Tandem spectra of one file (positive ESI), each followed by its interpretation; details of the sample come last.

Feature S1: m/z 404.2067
strong (>30%): 105.070 [C8H9+] 121.065 [C8H9O+]
medium (5-30%): 93.070 [C7H9+] 69.033 [C4H5O+] 147.065 [C6H11O4+]
weak (<5%): 129.055 [C6H9O3+] 95.086 [C7H11+] 83.049 [C5H7O+] 91.054 81.070
ID: Ion C22H30NO6+, likely [M+NH4]+ of C22H26O6; structure open. Estimated probability 0.95. tR 6.3 min.
Candidates for C22H26O6 [M+NH4]+, with the chance of each: Cc1ccc(C2OC3COC(c4ccc(C)cc4)OC3C(C(O)CO)O2)cc1, p=0.47; Cc1ccc(C2OCC(C(O)C(O)C3COC(c4ccc(C)cc4)O3)O2)cc1, p=0.09; Cc1ccccc1C1OC2COC(c3ccccc3C)OC2C(C(O)CO)O1, p=0.04; Cc1ccc(C2OCC(C3OC(c4ccc(C)cc4)OC3C(O)CO)O2)cc1, p=0.03; not listed, p=0.37

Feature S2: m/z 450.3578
strong (>30%): 397.309 [C27H41O2+] 415.320 [C27H43O3+]
medium (5-30%): 95.085 [C7H11+] 81.070 [C6H9+] 145.101 [C11H13+] 93.070 [C7H9+] 159.117 [C12H15+] 105.070 [C8H9+] 119.085 [C9H11+] 173.132 [C13H17+]
ID: Composition C27H48NO4+; not identified further. Estimated probability 1.00. tR 6.5 min.

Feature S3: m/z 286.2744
strong (>30%): 268.263 [C17H34NO+]
medium (5-30%): 67.054 [C5H7+] 69.070 [C5H9+] 238.252 [C16H32N+] 55.054 [C4H7+] 81.070 [C6H9+] 56.050 [C3H6N+] 250.252 [C17H32N+] 57.070 [C4H9+] 153.071
ID: Ion C17H36NO2+, likely [M+H]+ of C17H35NO2; structure open. Estimated probability 0.97. tR 6.6 min.
Candidates for C17H35NO2 [M+H]+, with the chance of each: CCCCCCCCCCCC1CCC(O)C(CO)N1 (in silico), p=0.07; 3-dehydro-15-methylhexadecasphinganine, CC(C)CCCCCCCCCCCC(=O)C(N)CO, p=0.05; not listed, p=0.88

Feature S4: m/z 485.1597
strong (>30%): 391.117 [C23H19O6+] 195.029 [C9H7O5+] 177.018 [C9H5O4+] 107.049 [C7H7O+] 165.018 [C8H5O4+] 379.116 [C22H19O6+] 297.075 [C17H13O5+]
medium (5-30%): 313.273 109.028 [C6H5O2+] 285.075 [C16H13O5+]
ID: Ion C29H25O7+, likely [M+H]+ of C29H24O7; structure open. Class: Diarylheptanoids. Estimated probability 0.99. tR 6.7 min.

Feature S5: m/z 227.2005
strong (>30%): 95.085 [C7H11+] 109.101 [C8H13+] 69.070 [C5H9+] 151.148 [C11H19+] 191.179 [C14H23+] 121.101 [C9H13+] 135.117 149.133 [C11H17+] 83.085 [C6H11+] 81.070 [C6H9+]
ID: Ion C14H27O2+, likely [M+H]+ of C14H26O2; structure open. Estimated probability 0.95. tR 6.8 min.

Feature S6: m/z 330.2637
strong (>30%): 67.054 [C5H7+] 81.070 [C6H9+] 277.216 [C18H29O2+] 93.070 [C7H9+] 55.054 [C4H7+] 109.101 [C8H13+] 95.085 [C7H11+] 173.117 [C9H17O3+] 79.054 [C6H7+] 69.070 [C5H9+]
ID: Composition C18H36NO4+; not identified further. Estimated probability 1.00. tR 6.9 min.

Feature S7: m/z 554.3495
strong (>30%): 151.075 [C9H11O2+] 126.022 [C2H8NO3S+]
medium (5-30%): 191.107 [C12H15O2+] 95.085 [C7H11+] 429.335 [C28H45O3+] 189.127 [C13H17O+] 69.070 [C5H9+] 81.070 [C6H9+] 175.111 [C12H15O+] 404.282 [C21H42NO4S+]
ID: Ion C30H52NO6S+, likely [M+H]+ of C30H51NO6S; structure open. Class: Prenol lipids. Estimated probability 0.97. tR 6.9 min.
Candidates for C30H51NO6S [M+H]+, with the chance of each: Cc1c(O)cc2c(c1C)OC(C)(CCCC(C)CCCC(C)CCCC(C)C(=O)NCCS(=O)(=O)O)CC2 (in silico), p=0.20; not listed, p=0.80

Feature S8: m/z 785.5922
strong (>30%): 357.278 [C24H37O2+]
medium (5-30%): 81.070 [C6H9+] 95.086 [C7H11+] 107.085 [C8H11+] 147.117 [C11H15+] 339.268 [C24H35O+] 135.117 [C10H15+] 109.101 [C8H13+] 133.101 [C10H13+] 121.101 [C9H13+]
ID: Composition C48H81O8+; not identified further. Estimated probability 1.00. tR 7.0 min.
Candidates for C24H40O4 [2M+H]+, with the chance of each: Deoxycholic acid, CC(CCC(=O)O)C1CCC2C3CCC4CC(O)CCC4(C)C3CC(O)C12C, p=0.30; ChenoDeoxyCholic acid, CC(CCC(=O)O)C1CCC2C3C(O)CC4CC(O)CCC4(C)C3CCC12C, p=0.04; not listed, p=0.66

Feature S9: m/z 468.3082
strong (>30%): 104.107 [C5H14NO+] 184.073 [C5H15NO4P+] 468.308 [C22H47NO7P+ precursor] 86.096 [C5H12N+]
medium (5-30%): 125.000 [C2H6O4P+] 60.081 [C3H10N+] 450.299 [C22H45NO6P+] 71.085 [C5H11+] 95.085 [C7H11+] 71.073
ID: Lipid: LPC 14:0 (C22H46NO7P, [M+H]+). tR 7.0 min.

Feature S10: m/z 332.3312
strong (>30%): 91.054 [C7H7+] 332.330 [C23H42N+ precursor] 58.065 [C3H8N+]
medium (5-30%): 240.268 [C16H34N+] 259.190 139.112 203.128 121.101 [C9H13+] 81.070 [C6H9+] 69.070 [C5H9+]
ID: [M]+ of C23H42N: Benzyl-dimethyl-tetradecylammonium, CCCCCCCCCCCCCC[N+](C)(C)Cc1ccccc1, or an isomer much like it. Estimated probability 0.97. tR 7.2 min.
Candidates for C23H42N [M]+, with the chance of each: Benzyl-dimethyl-tetradecylammonium, CCCCCCCCCCCCCC[N+](C)(C)Cc1ccccc1, p=0.97; not listed, p=0.03

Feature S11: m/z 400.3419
strong (>30%): 85.028 [C4H5O2+] 400.341 [C23H46NO4+ precursor]
medium (5-30%): 60.081 [C3H10N+]
weak (<5%): 341.269 [C20H37O4+] 57.034 57.070
ID: Composition C23H46NO4+; not identified further. Class: Fatty Acyls. Estimated probability 1.00. tR 7.2 min.

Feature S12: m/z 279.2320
strong (>30%): 67.054 [C5H7+] 81.070 [C6H9+] 95.086 [C7H11+] 219.057 149.023 201.046 279.231 [C18H31O2+ precursor] 109.101 [C8H13+]
medium (5-30%): 137.133 [C10H17+] 123.117 [C9H15+]
ID: Composition C18H31O2+; not identified further. Estimated probability 1.00. tR 7.4 min.

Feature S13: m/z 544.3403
strong (>30%): 184.073 [C5H15NO4P+] 104.107 [C5H14NO+] 86.096 [C5H12N+] 125.000 [C2H6O4P+]
medium (5-30%): 544.337 [C28H51NO7P+ precursor] 60.081 [C3H10N+] 81.070 [C6H9+] 526.330 [C28H49NO6P+] 95.086 [C7H11+] 71.073
ID: LPC 20:4, C28H50NO7P, [M+H]+; lysophosphatidylcholine by its class-specific fragments. tR 7.4 min.

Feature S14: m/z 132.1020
strong (>30%): 86.096 [C5H12N+] 88.004
medium (5-30%): 89.002 97.009 98.007 115.964 69.070 [C5H9+]
weak (<5%): 78.999 117.959 116.971
ID: Ion C6H14NO2+, likely [M+H]+ of C6H13NO2; structure open. Estimated probability 1.00. tR 7.4 min.
Candidates for C6H13NO2 [M+H]+, with the chance of each: Leucine, CC(C)CC(N)C(=O)O, p=0.13; Isoleucine, CCC(C)C(N)C(=O)O, p=0.06; Norleucine, CCCCC(N)C(=O)O, p=0.04; not listed, p=0.77

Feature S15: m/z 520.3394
strong (>30%): 104.107 [C5H14NO+] 184.073 [C5H15NO4P+] 86.096 [C5H12N+] 520.339 [C26H51NO7P+ precursor]
medium (5-30%): 125.000 [C2H6O4P+] 60.081 [C3H10N+] 502.330 [C26H49NO6P+] 71.073
weak (<5%): 81.070 [C6H9+] 67.054
ID: LPC 18:2, C26H50NO7P, [M+H]+; lysophosphatidylcholine by its class-specific fragments. tR 7.5 min.

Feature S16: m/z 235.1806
strong (>30%): 86.096 [C5H12N+]
medium (5-30%): 235.180 [C14H23N2O+ precursor] 57.070 [C4H9+]
weak (<5%): 179.106 159.928
ID: Ion C14H23N2O+, likely [M+H]+ of C14H22N2O; structure open. Estimated probability 0.99. tR 7.5 min.

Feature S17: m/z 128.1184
strong (>30%): 111.092 [C6H11N2+] 70.065 [C4H8N+]
medium (5-30%): 85.076 [C4H9N2+] 128.118 [C6H14N3+ precursor] 58.065 [C3H8N+] 86.060 59.061 [C2H7N2+]
weak (<5%): 100.087 [C4H10N3+] 82.065 100.076
ID: Composition C6H14N3+; not identified further. Estimated probability 1.00. tR 7.5 min.
Candidates for C6H13N3 [M+H]+, with the chance of each: 2-(2-methyl-4,5-dihydroimidazol-1-yl)ethanamine, CC1=NCCN1CCN, p=0.10; not listed, p=0.90

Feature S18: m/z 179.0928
strong (>30%): 137.082 [C6H9N4+] 95.060 [C5H7N2+]
medium (5-30%): 179.092 [C8H11N4O+ precursor] 68.049 [C4H6N+] 81.070 [C6H9+] 120.056 [C6H6N3+] 110.071 [C5H8N3+] 95.085
weak (<5%): 97.039 [C4H5N2O+] 96.056 [C4H6N3+]
ID: Composition C8H11N4O+; not identified further. Estimated probability 1.00. tR 7.5 min.

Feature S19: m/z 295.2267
strong (>30%): 179.143 [C12H19O+] 277.216 [C18H29O2+] 93.070 [C7H9+] 71.086 [C5H11+] 81.070 [C6H9+] 67.054 [C5H7+] 79.054 [C6H7+] 135.117 [C10H15+] 95.085 [C7H11+] 99.080 [C6H11O+]
ID: Composition C18H31O3+; not identified further. Estimated probability 1.00. tR 7.6 min.

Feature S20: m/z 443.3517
strong (>30%): 165.091 [C10H13O2+] 81.070 [C6H9+]
medium (5-30%): 69.070 [C5H9+] 95.085 [C7H11+] 109.101 [C8H13+] 137.096 [C9H13O+] 67.054 [C5H7+] 149.096 [C10H13O+] 203.107 [C13H15O2+] 425.341 [C29H45O2+]
ID: Composition C29H47O3+; not identified further. Estimated probability 1.00. tR 7.6 min.

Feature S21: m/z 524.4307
strong (>30%): 165.091 [C10H13O2+] 425.341 [C29H45O2+] 443.351 [C29H47O3+]
medium (5-30%): 81.070 [C6H9+] 69.070 [C5H9+] 95.085 [C7H11+] 205.122 [C13H17O2+] 109.101 [C8H13+] 123.117 [C9H15+] 149.096 [C10H13O+]
ID: Tentative composition C31H58NO5+. Estimated probability 0.82. tR 7.6 min.

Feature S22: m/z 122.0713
strong (>30%): 122.071 [C6H8N3+ precursor]
medium (5-30%): 81.045 [C4H5N2+] 105.070 54.034 [C3H4N+] 82.053
weak (<5%): 95.060 [C5H7N2+]
ID: Composition C6H8N3+; not identified further. Estimated probability 1.00. tR 7.6 min.

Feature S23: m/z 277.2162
strong (>30%): 277.216 [C18H29O2+ precursor] 81.070 [C6H9+] 93.070 [C7H9+] 67.054 [C5H7+] 79.054 [C6H7+] 81.033 [C5H5O+] 151.112 [C10H15O+] 69.070 [C5H9+] 107.085 [C8H11+] 95.049 [C6H7O+]
ID: Composition C18H29O2+; not identified further. Estimated probability 1.00. tR 7.6 min.

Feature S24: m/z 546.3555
strong (>30%): 104.107 [C5H14NO+] 184.073 [C5H15NO4P+] 86.096 [C5H12N+] 546.355 [C28H53NO7P+ precursor]
medium (5-30%): 125.000 [C2H6O4P+] 60.081 [C3H10N+] 528.344 [C28H51NO6P+]
weak (<5%): 71.073 98.984 67.054
ID: Level 3: LPC 20:3 | C28H52NO7P | [M+H]+. Double-bond position and branching are not determined. tR 7.6 min.

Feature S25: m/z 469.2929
strong (>30%): 155.010 [C3H8O5P+] 98.984 [H4O4P+] 137.060 [C8H9O2+]
medium (5-30%): 229.046 [C6H14O7P+] 173.021 [C3H10O6P+] 57.034 [C3H5O+] 97.101 [C7H13+] 57.070 [C4H9+] 83.085 [C6H11+] 81.070 [C6H9+]
ID: [M+H]+ of LPG O-16:1, C22H45O8P. Estimated probability 0.91. tR 7.6 min.

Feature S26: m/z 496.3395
strong (>30%): 104.107 [C5H14NO+] 184.073 [C5H15NO4P+] 86.096 [C5H12N+] 496.339 [C24H51NO7P+ precursor]
medium (5-30%): 125.000 [C2H6O4P+] 60.081 [C3H10N+] 478.329 [C24H49NO6P+]
weak (<5%): 57.070 [C4H9+] 71.073 443.352
ID: Fragments are those of a lysophosphatidylcholine. Mass fits LPC 16:0, C24H50NO7P, as [M+H]+. tR 7.6 min.

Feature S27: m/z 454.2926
strong (>30%): 313.273 [C19H37O3+]
medium (5-30%): 62.060 [C2H8NO+] 57.070 [C4H9+] 71.085 [C5H11+] 282.279 [C18H36NO+] 85.101 [C6H13+] 95.085 [C7H11+] 393.241 [C19H38O6P+] 436.280 [C21H43NO6P+] 155.010 [C3H8O5P+]
ID: [M+H]+ of LPE 16:0, C21H44NO7P (rule-based lipid annotation). tR 7.7 min.

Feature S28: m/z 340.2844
strong (>30%): 277.216 [C18H29O2+]
medium (5-30%): 295.226 [C18H31O3+] 69.070 [C5H9+] 81.033 [C5H5O+] 81.070 [C6H9+] 67.054 [C5H7+] 93.070 [C7H9+] 95.049 [C6H7O+] 151.111 [C10H15O+] 107.086 [C8H11+]
ID: Composition C20H38NO3+; not identified further. Estimated probability 1.00. tR 7.7 min.

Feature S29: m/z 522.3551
strong (>30%): 104.107 [C5H14NO+] 184.073 [C5H15NO4P+] 86.096 [C5H12N+] 522.355 [C26H53NO7P+ precursor]
medium (5-30%): 125.000 [C2H6O4P+] 60.081 [C3H10N+] 504.344 [C26H51NO6P+]
weak (<5%): 71.073 69.070 98.984
ID: Lipid: LPC 18:1 (C26H52NO7P, [M+H]+). Double-bond position and branching are not determined. tR 7.8 min.

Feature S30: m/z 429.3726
strong (>30%): 149.096 [C10H13O+]
medium (5-30%): 151.075 [C9H11O2+] 177.091 [C11H13O2+] 191.106 [C12H15O2+] 81.070 [C6H9+] 95.085 [C7H11+] 205.122 [C13H17O2+]
weak (<5%): 69.070 [C5H9+] 121.101 [C9H13+] 135.080 [C9H11O+]
ID: Composition C29H49O2+; not identified further. Estimated probability 0.99. tR 7.8 min.

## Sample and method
Sample origin: Mus musculus
Instrument: Q Exactive
Study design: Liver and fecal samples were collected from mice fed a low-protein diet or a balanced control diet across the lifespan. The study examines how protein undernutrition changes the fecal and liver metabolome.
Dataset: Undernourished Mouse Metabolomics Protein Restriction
